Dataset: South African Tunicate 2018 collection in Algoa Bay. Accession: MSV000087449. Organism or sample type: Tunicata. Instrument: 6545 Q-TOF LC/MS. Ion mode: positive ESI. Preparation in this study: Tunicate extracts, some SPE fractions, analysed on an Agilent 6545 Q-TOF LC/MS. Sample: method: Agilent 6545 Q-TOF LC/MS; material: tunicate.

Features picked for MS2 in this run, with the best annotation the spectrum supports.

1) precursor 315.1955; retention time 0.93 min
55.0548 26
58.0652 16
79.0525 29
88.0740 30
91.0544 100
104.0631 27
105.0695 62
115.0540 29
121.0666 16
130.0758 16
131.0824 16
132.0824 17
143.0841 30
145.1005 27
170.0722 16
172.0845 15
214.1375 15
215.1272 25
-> Ion formula C20H27O3+; adduct and structure open. Confidence 0.98.
Fragment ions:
- 55.0548 C4H7+
- 91.0544 C7H7+
- 105.0695 C8H9+
- 115.0540 C9H7+
- 145.1005 C11H13+
- 170.0722 C12H10O+•

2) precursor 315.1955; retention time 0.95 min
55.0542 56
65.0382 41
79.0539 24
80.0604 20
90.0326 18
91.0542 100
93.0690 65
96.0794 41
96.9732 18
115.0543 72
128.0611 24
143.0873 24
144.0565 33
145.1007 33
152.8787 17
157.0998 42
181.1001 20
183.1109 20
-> Ion formula C20H27O3+; adduct and structure open. Confidence 0.99.
Fragment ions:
- 55.0542 C4H7+
- 65.0382 C5H5+
- 79.0539 C6H7+
- 91.0542 C7H7+
- 93.0690 C7H9+
- 115.0543 C9H7+
- 128.0611 C10H8+•
- 144.0565 C10H8O+•
- 145.1007 C11H13+
- 181.1001 C14H13+

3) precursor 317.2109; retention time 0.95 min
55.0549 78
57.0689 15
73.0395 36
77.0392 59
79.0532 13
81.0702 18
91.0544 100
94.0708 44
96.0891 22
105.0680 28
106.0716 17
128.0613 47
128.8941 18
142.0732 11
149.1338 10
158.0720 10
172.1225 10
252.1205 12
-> Ion formula C20H29O3+; adduct and structure open. Confidence 0.97.
Structure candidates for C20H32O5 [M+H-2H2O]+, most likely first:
- PGI2, CCCCCC(O)C=CC1C(O)CC2OC(=CCCCC(=O)O)CC21: 0.17
- Prostaglandin H2, CCCCCC(O)C=CC1C2CC(OO2)C1CC=CCCCC(=O)O: 0.04
- other: 0.79
Fragment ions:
- 55.0549 C4H7+
- 57.0689 C4H9+
- 77.0392 C6H5+
- 81.0702 C6H9+
- 91.0544 C7H7+
- 128.0613 C10H8+•
- 158.0720 C11H10O+•

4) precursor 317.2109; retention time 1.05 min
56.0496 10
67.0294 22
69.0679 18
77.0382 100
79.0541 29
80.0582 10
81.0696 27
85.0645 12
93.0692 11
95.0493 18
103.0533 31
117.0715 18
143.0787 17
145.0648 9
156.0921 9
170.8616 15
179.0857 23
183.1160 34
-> Ion formula C20H29O3+; adduct and structure open. Confidence 0.97.
Fragment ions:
- 77.0382 C6H5+
- 79.0541 C6H7+
- 81.0696 C6H9+
- 85.0645 C5H9O+
- 93.0692 C7H9+
- 95.0493 C6H7O+
- 103.0533 C8H7+
- 145.0648 C10H9O+
- 183.1160 C14H15+

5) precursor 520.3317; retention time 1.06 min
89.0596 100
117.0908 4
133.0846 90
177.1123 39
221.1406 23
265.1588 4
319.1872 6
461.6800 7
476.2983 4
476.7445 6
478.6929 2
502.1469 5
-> Ion formula C22H50NO12+; adduct and structure open. Likely class: Organooxygen compounds. Confidence 0.98.
Fragment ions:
- 89.0596 C4H9O2+
- 117.0908 C6H13O2+
- 177.1123 C8H17O4+
- 221.1406 C13H19NO2+•
- 265.1588 C19H21O+

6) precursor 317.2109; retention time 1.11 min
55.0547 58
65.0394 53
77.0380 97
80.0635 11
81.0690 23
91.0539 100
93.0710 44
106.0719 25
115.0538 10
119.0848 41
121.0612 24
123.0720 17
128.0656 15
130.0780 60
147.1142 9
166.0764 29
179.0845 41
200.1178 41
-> Ion formula C20H29O3+; adduct and structure open. Confidence 0.99.
Structure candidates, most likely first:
- 15-deoxy-PGJ2, CCCCCC=CC=C1C(=O)C=CC1CC=CCCCC(=O)O as [M+H]+: 0.11
- PGI2, CCCCCC(O)C=CC1C(O)CC2OC(=CCCCC(=O)O)CC21 as [M+H-2H2O]+: 0.07
- Prostaglandin H2, CCCCCC(O)C=CC1C2CC(OO2)C1CC=CCCCC(=O)O as [M+H-2H2O]+: 0.04
- other: 0.78
Fragment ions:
- 55.0547 C4H7+
- 65.0394 C5H5+
- 77.0380 C6H5+
- 81.0690 C6H9+
- 91.0539 C7H7+
- 115.0538 C9H7+
- 119.0848 C9H11+
- 130.0780 C10H10+•

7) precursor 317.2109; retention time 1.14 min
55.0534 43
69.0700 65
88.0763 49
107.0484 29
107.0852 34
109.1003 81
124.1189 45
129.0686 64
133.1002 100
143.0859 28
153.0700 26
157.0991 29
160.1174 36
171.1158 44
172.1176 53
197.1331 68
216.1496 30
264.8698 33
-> Ion formula C20H29O3+; adduct and structure open. Confidence 0.97.
Fragment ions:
- 55.0534 C4H7+
- 69.0700 C5H9+
- 107.0484 C7H7O+
- 107.0852 C8H11+
- 109.1003 C8H13+
- 133.1002 C10H13+
- 143.0859 C11H11+
- 153.0700 C12H9+
- 171.1158 C13H15+
- 197.1331 C15H17+
- 216.1496 C15H20O+•

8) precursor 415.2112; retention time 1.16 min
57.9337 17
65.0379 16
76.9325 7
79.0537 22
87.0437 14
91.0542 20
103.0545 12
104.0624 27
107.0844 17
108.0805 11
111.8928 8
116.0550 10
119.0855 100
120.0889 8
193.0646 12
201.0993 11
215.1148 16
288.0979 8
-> Ion formula C24H31O6+; adduct and structure open. Confidence 0.92.
Structure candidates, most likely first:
- Schizandrin, COc1cc2c(c(OC)c1OC)-c1c(cc(OC)c(OC)c1OC)CC(C)(O)C(C)C2 as [M+H-H2O]+: 0.27
- Dimethyldibenzylidene sorbitol, Cc1ccc(C2OC3COC(c4ccc(C)c(C)c4)OC3C(C(O)CO)O2)cc1C as [M+H]+: 0.04
- other: 0.69
Fragment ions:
- 65.0379 C5H5+
- 79.0537 C6H7+
- 87.0437 C4H7O2+
- 91.0542 C7H7+
- 103.0545 C8H7+
- 104.0624 C8H8+•
- 119.0855 C9H11+
- 193.0646 C14H9O+

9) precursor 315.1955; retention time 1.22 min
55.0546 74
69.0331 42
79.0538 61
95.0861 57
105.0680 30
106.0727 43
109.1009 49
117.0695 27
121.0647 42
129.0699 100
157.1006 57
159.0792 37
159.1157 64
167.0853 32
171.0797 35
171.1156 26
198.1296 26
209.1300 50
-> Ion formula C20H27O3+; adduct and structure open. Confidence 0.97.
Fragment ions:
- 55.0546 C4H7+
- 69.0331 C4H5O+
- 79.0538 C6H7+
- 95.0861 C7H11+
- 109.1009 C8H13+
- 117.0695 C9H9+
- 121.0647 C8H9O+
- 129.0699 C10H9+
- 157.1006 C12H13+
- 167.0853 C13H11+
- 171.0797 C12H11O+

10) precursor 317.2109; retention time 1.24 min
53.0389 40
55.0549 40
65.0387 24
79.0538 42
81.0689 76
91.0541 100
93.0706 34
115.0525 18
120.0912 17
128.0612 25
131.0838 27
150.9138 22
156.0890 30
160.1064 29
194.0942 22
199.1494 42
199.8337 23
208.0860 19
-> Ion formula C20H29O3+; adduct and structure open. Confidence 0.99.
Structure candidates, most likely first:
- PGI2, CCCCCC(O)C=CC1C(O)CC2OC(=CCCCC(=O)O)CC21 as [M+H-2H2O]+: 0.18
- Prostaglandin H2, CCCCCC(O)C=CC1C2CC(OO2)C1CC=CCCCC(=O)O as [M+H-2H2O]+: 0.05
- 15-deoxy-PGJ2, CCCCCC=CC=C1C(=O)C=CC1CC=CCCCC(=O)O as [M+H]+: 0.04
- other: 0.73
Fragment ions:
- 53.0389 C4H5+
- 55.0549 C4H7+
- 65.0387 C5H5+
- 79.0538 C6H7+
- 81.0689 C6H9+
- 91.0541 C7H7+
- 93.0706 C7H9+
- 128.0612 C10H8+•
- 194.0942 C11H14O3+•

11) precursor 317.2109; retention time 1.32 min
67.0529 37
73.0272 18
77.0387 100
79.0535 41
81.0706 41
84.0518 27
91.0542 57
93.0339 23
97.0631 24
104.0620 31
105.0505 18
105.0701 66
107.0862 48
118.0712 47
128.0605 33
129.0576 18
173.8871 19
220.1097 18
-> Ion formula C20H29O3+; adduct and structure open. Confidence 0.99.
Structure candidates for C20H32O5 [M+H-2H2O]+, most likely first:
- PGI2, CCCCCC(O)C=CC1C(O)CC2OC(=CCCCC(=O)O)CC21: 0.06
- Prostaglandin H2, CCCCCC(O)C=CC1C2CC(OO2)C1CC=CCCCC(=O)O: 0.04
- other: 0.90
Fragment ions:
- 77.0387 C6H5+
- 79.0535 C6H7+
- 81.0706 C6H9+
- 91.0542 C7H7+
- 93.0339 C6H5O+
- 104.0620 C8H8+•
- 105.0701 C8H9+
- 107.0862 C8H11+
- 220.1097 C13H16O3+•

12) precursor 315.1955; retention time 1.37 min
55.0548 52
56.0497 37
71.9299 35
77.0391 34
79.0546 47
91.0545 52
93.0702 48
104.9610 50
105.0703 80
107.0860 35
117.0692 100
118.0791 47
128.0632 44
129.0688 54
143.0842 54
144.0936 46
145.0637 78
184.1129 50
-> Ion formula C20H27O3+; adduct and structure open. Confidence 0.99.
Fragment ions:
- 55.0548 C4H7+
- 77.0391 C6H5+
- 79.0546 C6H7+
- 91.0545 C7H7+
- 93.0702 C7H9+
- 105.0703 C8H9+
- 107.0860 C8H11+
- 117.0692 C9H9+
- 129.0688 C10H9+
- 144.0936 C11H12+•
- 145.0637 C10H9O+

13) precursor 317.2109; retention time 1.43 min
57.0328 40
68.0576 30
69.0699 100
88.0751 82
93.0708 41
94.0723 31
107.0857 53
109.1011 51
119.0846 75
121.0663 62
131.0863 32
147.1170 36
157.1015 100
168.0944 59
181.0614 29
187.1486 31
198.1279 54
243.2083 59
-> Ion formula C20H29O3+; adduct and structure open. Confidence 1.00.
Structure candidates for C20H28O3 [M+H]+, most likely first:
- hydroxyretinoate, CC(C=CC1=C(C)C(O)CCC1(C)C)=CC=CC(C)=CC(=O)O: 0.23
- 18-hydroxyretinoate, CC(C=CC1=C(CO)CCCC1(C)C)=CC=CC(C)=CC(=O)O: 0.06
- CC(C=CC1=C(C)C(=O)CCC1(C)C)=CC=CC(C)CC(=O)O: 0.04
- other: 0.67
Fragment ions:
- 57.0328 C3H5O+
- 69.0699 C5H9+
- 107.0857 C8H11+
- 109.1011 C8H13+
- 119.0846 C9H11+
- 131.0863 C10H11+
- 147.1170 C11H15+
- 157.1015 C12H13+
- 187.1486 C14H19+

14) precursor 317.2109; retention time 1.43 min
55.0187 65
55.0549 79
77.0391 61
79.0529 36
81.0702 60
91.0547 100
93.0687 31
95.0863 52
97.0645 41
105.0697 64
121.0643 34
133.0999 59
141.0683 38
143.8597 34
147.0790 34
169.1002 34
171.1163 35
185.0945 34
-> Ion formula C20H29O3+; adduct and structure open. Confidence 1.00.
Structure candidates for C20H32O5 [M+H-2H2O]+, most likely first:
- PGI2, CCCCCC(O)C=CC1C(O)CC2OC(=CCCCC(=O)O)CC21: 0.06
- Prostaglandin H2, CCCCCC(O)C=CC1C2CC(OO2)C1CC=CCCCC(=O)O: 0.04
- other: 0.90
Fragment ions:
- 55.0187 C3H3O+
- 55.0549 C4H7+
- 77.0391 C6H5+
- 81.0702 C6H9+
- 91.0547 C7H7+
- 95.0863 C7H11+
- 97.0645 C6H9O+
- 105.0697 C8H9+
- 121.0643 C8H9O+
- 169.1002 C13H13+
- 171.1163 C13H15+

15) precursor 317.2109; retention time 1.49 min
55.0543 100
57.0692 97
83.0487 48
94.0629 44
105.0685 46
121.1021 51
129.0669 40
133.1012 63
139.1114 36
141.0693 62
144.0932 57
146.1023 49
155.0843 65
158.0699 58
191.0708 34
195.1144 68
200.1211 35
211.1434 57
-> Ion formula C20H29O3+; adduct and structure open. Confidence 0.98.
Fragment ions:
- 55.0543 C4H7+
- 57.0692 C4H9+
- 83.0487 C5H7O+
- 121.1021 C9H13+
- 133.1012 C10H13+
- 139.1114 C9H15O+
- 141.0693 C11H9+
- 144.0932 C11H12+•
- 191.0708 C11H11O3+

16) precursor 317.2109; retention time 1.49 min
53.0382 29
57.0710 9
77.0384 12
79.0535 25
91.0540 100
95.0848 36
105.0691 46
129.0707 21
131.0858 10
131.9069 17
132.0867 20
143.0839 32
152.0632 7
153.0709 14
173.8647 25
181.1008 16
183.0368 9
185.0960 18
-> Ion formula C20H29O3+; adduct and structure open. Confidence 0.98.
Structure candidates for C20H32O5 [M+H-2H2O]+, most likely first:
- Prostaglandin H2, CCCCCC(O)C=CC1C2CC(OO2)C1CC=CCCCC(=O)O: 0.11
- other: 0.89
Fragment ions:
- 53.0382 C4H5+
- 77.0384 C6H5+
- 79.0535 C6H7+
- 91.0540 C7H7+
- 95.0848 C7H11+
- 105.0691 C8H9+
- 129.0707 C10H9+
- 131.0858 C10H11+
- 185.0960 C13H13O+

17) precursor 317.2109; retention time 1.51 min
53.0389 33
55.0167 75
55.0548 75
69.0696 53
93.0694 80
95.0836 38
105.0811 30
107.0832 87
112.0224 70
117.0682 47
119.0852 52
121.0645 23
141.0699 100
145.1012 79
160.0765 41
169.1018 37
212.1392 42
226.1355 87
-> Ion formula C20H29O3+; adduct and structure open. Confidence 0.97.
Structure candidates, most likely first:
- PGI2, CCCCCC(O)C=CC1C(O)CC2OC(=CCCCC(=O)O)CC21 as [M+H-2H2O]+: 0.24
- hydroxyretinoate, CC(C=CC1=C(C)C(O)CCC1(C)C)=CC=CC(C)=CC(=O)O as [M+H]+: 0.07
- Flexibilide, C=C1C(=O)OC2CC1CCC1(C)OC1CCC(C)=CCCC2(C)O as [M+H-H2O]+: 0.06
- other: 0.63
Fragment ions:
- 53.0389 C4H5+
- 55.0548 C4H7+
- 69.0696 C5H9+
- 93.0694 C7H9+
- 119.0852 C9H11+
- 121.0645 C8H9O+
- 141.0699 C11H9+
- 145.1012 C11H13+
- 169.1018 C13H13+
- 226.1355 C16H18O+•

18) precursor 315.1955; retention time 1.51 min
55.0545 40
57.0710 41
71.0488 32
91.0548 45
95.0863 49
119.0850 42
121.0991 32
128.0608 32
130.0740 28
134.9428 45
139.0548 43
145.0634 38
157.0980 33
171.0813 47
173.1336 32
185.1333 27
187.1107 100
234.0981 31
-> Ion formula C20H27O3+; adduct and structure open. Confidence 0.96.
Fragment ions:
- 55.0545 C4H7+
- 71.0488 C4H7O+
- 91.0548 C7H7+
- 95.0863 C7H11+
- 119.0850 C9H11+
- 139.0548 C11H7+
- 171.0813 C12H11O+
- 185.1333 C14H17+
- 187.1107 C13H15O+

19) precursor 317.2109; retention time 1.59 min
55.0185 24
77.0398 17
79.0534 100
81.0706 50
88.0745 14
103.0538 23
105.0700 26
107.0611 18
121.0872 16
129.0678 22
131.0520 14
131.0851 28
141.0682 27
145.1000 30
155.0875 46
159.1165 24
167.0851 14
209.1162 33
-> Ion formula C20H29O3+; adduct and structure open. Confidence 0.99.
Structure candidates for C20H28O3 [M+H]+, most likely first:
- 15-deoxy-PGJ2, CCCCCC=CC=C1C(=O)C=CC1CC=CCCCC(=O)O: 0.09
- CC(=O)OC1CCC2C3CCC4CC(=O)C=CC4C3CCC12C: 0.08
- other: 0.83
Fragment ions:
- 55.0185 C3H3O+
- 79.0534 C6H7+
- 81.0706 C6H9+
- 103.0538 C8H7+
- 105.0700 C8H9+
- 131.0851 C10H11+
- 159.1165 C12H15+
- 167.0851 C13H11+
- 209.1162 C12H17O3+

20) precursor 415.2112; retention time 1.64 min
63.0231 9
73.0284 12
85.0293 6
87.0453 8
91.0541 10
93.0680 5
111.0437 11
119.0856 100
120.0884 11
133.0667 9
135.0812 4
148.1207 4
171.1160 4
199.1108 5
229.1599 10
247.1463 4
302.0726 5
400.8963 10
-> Ion formula C24H31O6+; adduct and structure open. Confidence 0.96.
Structure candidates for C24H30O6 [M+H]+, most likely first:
- Austinoneol, C=C1C2(C)CC3=C(C)C4(C=CC(=O)OC4(C)C)CCC3(C)C1(C(=O)OC)C(=O)C2O: 0.09
- CCc1ccc(C2OC3COC(c4ccc(CC)cc4)OC3C(C(O)CO)O2)cc1: 0.04
- Dimethyldibenzylidene sorbitol, Cc1ccc(C2OC3COC(c4ccc(C)c(C)c4)OC3C(C(O)CO)O2)cc1C: 0.04
- other: 0.83
Fragment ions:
- 63.0231 C5H3+
- 73.0284 C3H5O2+
- 85.0293 C4H5O2+
- 91.0541 C7H7+
- 111.0437 C6H7O2+
- 119.0856 C9H11+
- 199.1108 C14H15O+
